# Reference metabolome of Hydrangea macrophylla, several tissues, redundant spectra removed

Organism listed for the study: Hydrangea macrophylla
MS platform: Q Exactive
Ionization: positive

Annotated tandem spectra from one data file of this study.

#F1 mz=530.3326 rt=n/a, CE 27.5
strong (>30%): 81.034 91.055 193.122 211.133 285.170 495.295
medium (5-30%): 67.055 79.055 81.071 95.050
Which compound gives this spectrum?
Peaks explained: 285.170 C15H25O5+, 211.133 C12H19O3+, 193.122 C12H17O2+, 81.034 C5H5O+. Likely formula C27H44O9 ([M+NH4]+, ion C27H48NO9+). (p = 0.97)

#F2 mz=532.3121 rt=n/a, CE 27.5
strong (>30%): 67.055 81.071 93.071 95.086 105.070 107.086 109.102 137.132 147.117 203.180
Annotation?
Peaks explained: 203.180 C15H23+, 107.086 C8H11+, 95.086 C7H11+, 81.071 C6H9+. Likely formula C26H42O10 ([M+NH4]+, ion C26H46NO10+). Likely class: Prenol lipids. (p = 0.96)

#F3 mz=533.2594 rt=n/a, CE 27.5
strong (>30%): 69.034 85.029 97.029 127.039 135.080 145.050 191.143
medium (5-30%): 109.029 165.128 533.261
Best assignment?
Fragments: 191.143 C13H19O+, 145.050 C6H9O4+, 97.029 C5H5O2+, 85.029 C4H5O2+. Composition C25H41O12+; not identified further. (p = 0.98)

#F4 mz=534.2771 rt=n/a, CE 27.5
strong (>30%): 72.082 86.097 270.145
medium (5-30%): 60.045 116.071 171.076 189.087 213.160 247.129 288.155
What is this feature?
Fragment formulas: 288.155 C12H22N3O5+, 270.145 C12H20N3O4+, 86.097 C5H12N+, 72.082 C4H10N+. Likely formula C22H39N5O10 ([M+H]+, ion C22H40N5O10+). Likely class: Carboxylic acids and derivatives. (p = 0.98).
Chance of each structure for C22H39N5O10 [M+H]+: CC(C)CC(NC(=O)C(NC(=O)C(NC(=O)C(N)CO)C(C)O)C(C)C)C(=O)NC(CC(=O)O)C(=O)O (in silico) 0.11; something else 0.89

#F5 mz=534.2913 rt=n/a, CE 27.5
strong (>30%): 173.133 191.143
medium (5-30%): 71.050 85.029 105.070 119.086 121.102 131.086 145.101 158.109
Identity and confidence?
Peaks explained: 191.143 C13H19O+, 173.133 C13H17+, 131.086 C10H11+, 85.029 C4H5O2+. Likely formula C25H40O11 ([M+NH4]+, ion C25H44NO11+). (p = 0.95)

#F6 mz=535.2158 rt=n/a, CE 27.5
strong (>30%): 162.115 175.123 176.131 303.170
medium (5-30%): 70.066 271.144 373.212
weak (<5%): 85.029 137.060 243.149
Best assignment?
Not annotated.

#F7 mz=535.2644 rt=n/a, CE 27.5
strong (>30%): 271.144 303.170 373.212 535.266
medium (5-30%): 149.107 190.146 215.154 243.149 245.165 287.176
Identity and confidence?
No annotation.

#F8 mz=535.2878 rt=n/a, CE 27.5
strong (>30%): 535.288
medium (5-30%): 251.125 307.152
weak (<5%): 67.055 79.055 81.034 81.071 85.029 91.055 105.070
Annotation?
Fragments: 307.152 C15H24NaO5+, 251.125 C12H20NaO4+, 85.029 C4H5O2+. Likely formula C27H44O9 ([M+Na]+, ion C27H44NaO9+). (p = 0.96)
